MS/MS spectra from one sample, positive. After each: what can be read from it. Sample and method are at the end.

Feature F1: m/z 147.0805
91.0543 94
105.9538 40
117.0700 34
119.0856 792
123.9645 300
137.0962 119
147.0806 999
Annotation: The ion is C10H11O+. Class: Benzene and substituted derivatives. (p = 1.00). Retention time: 373 s.
Assigned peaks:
- m/z 147.0806 C10H11O+ precursor
- m/z 119.0856 C9H11+ loss of CO
- m/z 117.0700 C9H9+ loss of CH2O
- m/z 91.0543 C7H7+ loss of C3H4O

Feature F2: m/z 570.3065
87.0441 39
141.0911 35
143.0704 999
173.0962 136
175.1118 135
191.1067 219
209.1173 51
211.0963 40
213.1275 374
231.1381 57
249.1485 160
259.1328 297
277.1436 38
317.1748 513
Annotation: C32H44NO8+; most likely C32H40O8 as [M+NH4]+. No structure assigned. Class: Benzene and substituted derivatives. (p = 0.96). Retention time: 333 s.
Assigned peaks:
- m/z 317.1748 C19H25O4+
- m/z 259.1328 C16H19O3+
- m/z 249.1485 C15H21O3+
- m/z 231.1381 C15H19O2+
- m/z 213.1275 C15H17O+
- m/z 211.0963 C11H15O4+
- m/z 209.1173 C12H17O3+
- m/z 191.1067 C12H15O2+
- m/z 175.1118 C12H15O+
- m/z 173.0962 C12H13O+
- m/z 143.0704 C7H11O3+

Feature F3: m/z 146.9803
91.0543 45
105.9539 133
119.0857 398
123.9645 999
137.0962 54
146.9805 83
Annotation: Not annotated. Retention time: 419 s.

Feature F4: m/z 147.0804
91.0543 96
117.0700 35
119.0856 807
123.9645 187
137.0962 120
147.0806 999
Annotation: The ion is C10H11O+. (p = 1.00). Retention time: 364 s.
Assigned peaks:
- m/z 147.0806 C10H11O+ precursor
- m/z 119.0856 C9H11+ loss of CO
- m/z 117.0700 C9H9+ loss of CH2O
- m/z 91.0543 C7H7+ loss of C3H4O

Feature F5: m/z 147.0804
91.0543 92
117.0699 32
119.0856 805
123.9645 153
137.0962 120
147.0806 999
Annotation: The ion is C10H11O+. (p = 1.00). Retention time: 357 s.
Assigned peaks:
- m/z 147.0806 C10H11O+ precursor
- m/z 119.0856 C9H11+ loss of CO
- m/z 117.0699 C9H9+ loss of CH2O
- m/z 91.0543 C7H7+ loss of C3H4O

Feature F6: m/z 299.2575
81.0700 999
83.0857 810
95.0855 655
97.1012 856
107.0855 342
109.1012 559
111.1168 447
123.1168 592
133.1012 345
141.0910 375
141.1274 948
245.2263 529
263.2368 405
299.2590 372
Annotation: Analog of FA 18:2; mass difference +18.0106, +H2O. Ion formula C18H35O3+. Suggests water added: a hydrated form, or a less dehydrated ion of the same compound. The scaffold is a hypothesis. Retention time: 356 s.
Assigned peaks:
- m/z 299.2590 C18H35O3+ precursor
- m/z 263.2368 C18H31O+ loss of 2 H2O
- m/z 245.2263 C18H29+ loss of 3 H2O
- m/z 141.1274 C9H17O+
- m/z 141.0910 C8H13O2+
- m/z 133.1012 C10H13+
- m/z 123.1168 C9H15+
- m/z 111.1168 C8H15+
- m/z 109.1012 C8H13+
- m/z 107.0855 C8H11+
- m/z 97.1012 C7H13+
- m/z 95.0855 C7H11+
- m/z 83.0857 C6H11+
- m/z 81.0700 C6H9+

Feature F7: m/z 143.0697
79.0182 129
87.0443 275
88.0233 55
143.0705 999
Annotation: The ion is C7H11O3+. Possibly formed in the source. (p = 1.00). Retention time: 304 s.
Assigned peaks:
- m/z 143.0705 C7H11O3+ precursor
- m/z 87.0443 C4H7O2+ loss of C3H4O
- m/z 79.0182 C5H3O+ loss of C2H8O2

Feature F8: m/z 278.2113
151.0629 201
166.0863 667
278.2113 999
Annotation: C17H27NO2, seen as [M+H]+; assigned to 2-Ethylhexyl 4-(dimethylamino)benzoate, CCCCC(CC)COC(=O)c1ccc(N(C)C)cc1. (p = 0.93). Retention time: 378 s.
Assigned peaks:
- m/z 278.2113 C17H28NO2+ precursor
- m/z 166.0863 C9H12NO2+ (*OC(=O)c1ccc(N(C)C)cc1)
- m/z 151.0629 C8H9NO2+•
Candidates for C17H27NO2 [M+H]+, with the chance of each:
- 2-Ethylhexyl 4-(dimethylamino)benzoate, CCCCC(CC)COC(=O)c1ccc(N(C)C)cc1: 0.93
- none of these: 0.07

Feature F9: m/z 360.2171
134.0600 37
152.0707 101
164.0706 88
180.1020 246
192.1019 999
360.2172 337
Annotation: The ion is C21H30NO4+. (p = 1.00). Retention time: 308 s.
Assigned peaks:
- m/z 360.2172 C21H30NO4+ precursor
- m/z 192.1019 C11H14NO2+
- m/z 180.1020 C10H14NO2+
- m/z 164.0706 C9H10NO2+
- m/z 152.0707 C8H10NO2+

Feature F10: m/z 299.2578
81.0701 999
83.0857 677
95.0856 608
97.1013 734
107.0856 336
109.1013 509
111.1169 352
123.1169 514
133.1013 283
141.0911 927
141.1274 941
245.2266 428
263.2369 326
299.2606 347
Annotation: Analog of FA 18:2; mass difference +18.0106, +H2O. That gives C18H35O3+. Reads as water added: a hydrated form, or a less dehydrated ion of the same compound. The formula is firmer than the structure. Retention time: 370 s.
Assigned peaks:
- m/z 299.2606 C18H35O3+ precursor
- m/z 263.2369 C18H31O+ loss of 2 H2O
- m/z 245.2266 C18H29+ loss of 3 H2O
- m/z 141.1274 C9H17O+
- m/z 141.0911 C8H13O2+
- m/z 133.1013 C10H13+
- m/z 123.1169 C9H15+
- m/z 111.1169 C8H15+
- m/z 109.1013 C8H13+
- m/z 107.0856 C8H11+
- m/z 97.1013 C7H13+
- m/z 95.0856 C7H11+
- m/z 83.0857 C6H11+
- m/z 81.0701 C6H9+

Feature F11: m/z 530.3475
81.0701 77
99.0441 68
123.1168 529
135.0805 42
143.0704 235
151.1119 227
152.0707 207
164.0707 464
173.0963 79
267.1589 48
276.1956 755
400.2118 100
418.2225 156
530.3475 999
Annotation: The ion is C31H48NO6+. (p = 0.94). Retention time: 410 s.
Assigned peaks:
- m/z 530.3475 C31H48NO6+ precursor
- m/z 418.2225 C23H32NO6+
- m/z 400.2118 C23H30NO5+
- m/z 276.1956 C17H26NO2+
- m/z 267.1589 C15H23O4+
- m/z 173.0963 C12H13O+
- m/z 164.0707 C9H10NO2+
- m/z 152.0707 C8H10NO2+
- m/z 151.1119 C10H15O+
- m/z 143.0704 C7H11O3+
- m/z 135.0805 C9H11O+
- m/z 123.1168 C9H15+
- m/z 99.0441 C5H7O2+
- m/z 81.0701 C6H9+

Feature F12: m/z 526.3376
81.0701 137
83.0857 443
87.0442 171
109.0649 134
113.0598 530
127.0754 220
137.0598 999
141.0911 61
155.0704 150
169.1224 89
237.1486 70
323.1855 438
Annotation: C28H48NO8+; most likely C28H44O8 as [M+NH4]+. No structure assigned. (p = 0.98). Retention time: 395 s.
Assigned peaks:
- m/z 323.1855 C18H27O5+
- m/z 237.1486 C14H21O3+
- m/z 169.1224 C10H17O2+
- m/z 155.0704 C8H11O3+
- m/z 141.0911 C8H13O2+
- m/z 137.0598 C8H9O2+
- m/z 127.0754 C7H11O2+
- m/z 113.0598 C6H9O2+
- m/z 109.0649 C7H9O+
- m/z 87.0442 C4H7O2+
- m/z 83.0857 C6H11+
- m/z 81.0701 C6H9+

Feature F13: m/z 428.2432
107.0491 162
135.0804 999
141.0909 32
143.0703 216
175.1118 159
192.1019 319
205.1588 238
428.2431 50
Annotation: The ion is C25H34NO5+. (p = 0.98). Retention time: 332 s.
Assigned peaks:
- m/z 428.2431 C25H34NO5+ precursor
- m/z 205.1588 C14H21O+
- m/z 192.1019 C11H14NO2+
- m/z 175.1118 C12H15O+
- m/z 143.0703 C7H11O3+
- m/z 135.0804 C9H11O+
- m/z 107.0491 C7H7O+

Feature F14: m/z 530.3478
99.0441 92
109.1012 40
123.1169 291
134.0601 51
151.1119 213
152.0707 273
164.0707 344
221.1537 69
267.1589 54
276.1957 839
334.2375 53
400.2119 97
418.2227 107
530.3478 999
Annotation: The ion is C31H48NO6+. (p = 0.94). Retention time: 397 s.
Assigned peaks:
- m/z 530.3478 C31H48NO6+ precursor
- m/z 418.2227 C23H32NO6+
- m/z 400.2119 C23H30NO5+
- m/z 334.2375 C20H32NO3+
- m/z 276.1957 C17H26NO2+
- m/z 267.1589 C15H23O4+
- m/z 221.1537 C14H21O2+
- m/z 164.0707 C9H10NO2+
- m/z 152.0707 C8H10NO2+
- m/z 151.1119 C10H15O+
- m/z 134.0601 C8H8NO+
- m/z 123.1169 C9H15+
- m/z 109.1012 C8H13+
- m/z 99.0441 C5H7O2+

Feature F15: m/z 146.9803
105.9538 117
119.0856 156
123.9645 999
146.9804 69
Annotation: Unassigned. Retention time: 440 s.

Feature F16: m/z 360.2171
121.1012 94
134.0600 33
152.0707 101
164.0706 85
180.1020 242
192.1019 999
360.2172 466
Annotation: The ion is C21H30NO4+. (p = 1.00). Retention time: 316 s.
Assigned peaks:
- m/z 360.2172 C21H30NO4+ precursor
- m/z 192.1019 C11H14NO2+
- m/z 180.1020 C10H14NO2+
- m/z 164.0706 C9H10NO2+
- m/z 152.0707 C8H10NO2+
- m/z 121.1012 C9H13+

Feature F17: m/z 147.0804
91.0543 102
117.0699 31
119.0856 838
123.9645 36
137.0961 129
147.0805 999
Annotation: The ion is C10H11O+. (p = 1.00). Retention time: 328 s.
Assigned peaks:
- m/z 147.0805 C10H11O+ precursor
- m/z 119.0856 C9H11+ loss of CO
- m/z 91.0543 C7H7+ loss of C3H4O

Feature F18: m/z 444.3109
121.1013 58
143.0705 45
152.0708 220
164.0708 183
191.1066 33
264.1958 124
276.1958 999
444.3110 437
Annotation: The ion is C27H42NO4+. (p = 0.97). Retention time: 410 s.
Assigned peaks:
- m/z 444.3110 C27H42NO4+ precursor
- m/z 276.1958 C17H26NO2+
- m/z 264.1958 C16H26NO2+
- m/z 164.0708 C9H10NO2+
- m/z 152.0708 C8H10NO2+
- m/z 143.0705 C7H11O3+
- m/z 121.1013 C9H13+

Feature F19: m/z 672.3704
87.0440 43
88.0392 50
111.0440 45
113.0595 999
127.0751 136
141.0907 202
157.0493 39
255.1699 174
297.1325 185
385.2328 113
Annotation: No confident match or formula. Retention time: 318 s.

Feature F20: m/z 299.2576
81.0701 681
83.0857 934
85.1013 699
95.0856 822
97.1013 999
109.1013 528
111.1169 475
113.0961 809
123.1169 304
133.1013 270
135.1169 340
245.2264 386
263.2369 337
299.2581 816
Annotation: The ion is C18H35O3+. (p = 1.00). Retention time: 344 s.
Assigned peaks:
- m/z 299.2581 C18H35O3+ precursor
- m/z 263.2369 C18H31O+ loss of 2 H2O
- m/z 245.2264 C18H29+ loss of 3 H2O
- m/z 135.1169 C10H15+
- m/z 133.1013 C10H13+
- m/z 123.1169 C9H15+
- m/z 113.0961 C7H13O+
- m/z 111.1169 C8H15+
- m/z 109.1013 C8H13+
- m/z 97.1013 C7H13+
- m/z 95.0856 C7H11+
- m/z 85.1013 C6H13+
- m/z 83.0857 C6H11+
- m/z 81.0701 C6H9+

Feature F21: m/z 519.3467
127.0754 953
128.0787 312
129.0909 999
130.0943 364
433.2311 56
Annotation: No annotation. Retention time: 315 s.

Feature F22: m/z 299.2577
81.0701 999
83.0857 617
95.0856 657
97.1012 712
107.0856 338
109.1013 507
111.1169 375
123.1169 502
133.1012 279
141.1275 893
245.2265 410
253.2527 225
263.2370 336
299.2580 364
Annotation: The ion is C18H35O3+. (p = 1.00). Retention time: 350 s.
Assigned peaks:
- m/z 299.2580 C18H35O3+ precursor
- m/z 263.2370 C18H31O+ loss of 2 H2O
- m/z 253.2527 C17H33O+ loss of CH2O2
- m/z 245.2265 C18H29+ loss of 3 H2O
- m/z 141.1275 C9H17O+
- m/z 133.1012 C10H13+
- m/z 123.1169 C9H15+
- m/z 111.1169 C8H15+
- m/z 109.1013 C8H13+
- m/z 107.0856 C8H11+
- m/z 97.1012 C7H13+
- m/z 95.0856 C7H11+
- m/z 83.0857 C6H11+
- m/z 81.0701 C6H9+

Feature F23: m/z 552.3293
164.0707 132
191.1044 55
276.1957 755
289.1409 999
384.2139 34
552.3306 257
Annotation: The ion is C31H47NNaO6+. This ion alone may not settle the call. (p = 0.92). Retention time: 406 s.
Assigned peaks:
- m/z 552.3306 C31H47NNaO6+ precursor
- m/z 289.1409 C15H22NaO4+
- m/z 276.1957 C17H26NO2+
- m/z 191.1044 C10H16NaO2+
- m/z 164.0707 C9H10NO2+

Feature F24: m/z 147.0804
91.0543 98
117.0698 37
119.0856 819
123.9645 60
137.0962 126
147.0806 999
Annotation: The ion is C10H11O+. Class: Benzene and substituted derivatives. (p = 1.00). Retention time: 336 s.
Assigned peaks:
- m/z 147.0806 C10H11O+ precursor
- m/z 119.0856 C9H11+ loss of CO
- m/z 117.0698 C9H9+ loss of CH2O
- m/z 91.0543 C7H7+ loss of C3H4O

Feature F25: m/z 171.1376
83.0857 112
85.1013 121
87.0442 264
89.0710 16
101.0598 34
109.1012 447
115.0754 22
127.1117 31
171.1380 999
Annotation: C10H19O2+; most likely C10H18O2 as [M+H]+. No structure assigned. (p = 0.92). Retention time: 341 s.
Assigned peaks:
- m/z 171.1380 C10H19O2+ precursor
- m/z 127.1117 C8H15O+ loss of C2H4O
- m/z 115.0754 C6H11O2+ loss of C4H8
- m/z 109.1012 C8H13+ loss of C2H6O2
- m/z 101.0598 C5H9O2+ loss of C5H10
- m/z 87.0442 C4H7O2+ loss of C6H12
- m/z 85.1013 C6H13+ loss of C4H6O2
- m/z 83.0857 C6H11+ loss of C4H8O2

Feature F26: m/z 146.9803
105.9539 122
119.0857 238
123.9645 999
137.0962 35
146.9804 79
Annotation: Unknown. Retention time: 426 s.

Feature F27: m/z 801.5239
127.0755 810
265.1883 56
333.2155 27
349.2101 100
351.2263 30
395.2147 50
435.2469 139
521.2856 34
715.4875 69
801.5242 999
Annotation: No confident match or formula. Retention time: 426 s.

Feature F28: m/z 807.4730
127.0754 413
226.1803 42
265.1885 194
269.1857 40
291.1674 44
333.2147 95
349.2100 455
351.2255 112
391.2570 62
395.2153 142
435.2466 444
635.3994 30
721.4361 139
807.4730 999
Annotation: No annotation. Retention time: 344 s.

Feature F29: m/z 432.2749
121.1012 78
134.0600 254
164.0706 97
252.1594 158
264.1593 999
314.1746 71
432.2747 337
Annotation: The ion is C25H38NO5+. (p = 0.97). Retention time: 347 s.
Assigned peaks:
- m/z 432.2747 C25H38NO5+ precursor
- m/z 314.1746 C19H24NO3+
- m/z 264.1593 C15H22NO3+
- m/z 252.1594 C14H22NO3+
- m/z 164.0706 C9H10NO2+
- m/z 134.0600 C8H8NO+
- m/z 121.1012 C9H13+

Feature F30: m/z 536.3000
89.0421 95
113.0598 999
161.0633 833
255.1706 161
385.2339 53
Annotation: No annotation. Retention time: 304 s.

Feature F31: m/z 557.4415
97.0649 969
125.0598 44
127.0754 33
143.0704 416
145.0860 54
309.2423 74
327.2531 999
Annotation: Best formula C32H60O7 as [M+H]+; not identified further. Retention time: 388 s.
Assigned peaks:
- m/z 327.2531 C19H35O4+
- m/z 309.2423 C19H33O3+
- m/z 145.0860 C7H13O3+
- m/z 143.0704 C7H11O3+
- m/z 125.0598 C7H9O2+
- m/z 97.0649 C6H9O+

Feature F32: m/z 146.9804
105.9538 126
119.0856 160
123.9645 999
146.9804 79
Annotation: Unassigned. Retention time: 446 s.

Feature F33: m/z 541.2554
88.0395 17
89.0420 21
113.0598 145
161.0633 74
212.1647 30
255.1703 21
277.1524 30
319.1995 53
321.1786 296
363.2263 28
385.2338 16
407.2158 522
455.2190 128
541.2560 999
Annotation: Unknown. Retention time: 303 s.

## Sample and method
Organism or sample type: Homo sapiens
Instrument: Q Exactive
Preparation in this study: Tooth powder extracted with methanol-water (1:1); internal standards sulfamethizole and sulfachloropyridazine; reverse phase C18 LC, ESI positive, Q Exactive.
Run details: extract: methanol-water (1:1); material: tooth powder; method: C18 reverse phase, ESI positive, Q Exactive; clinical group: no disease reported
Data set: phase2 1000 teeth
Keywords: Teeth, Stains
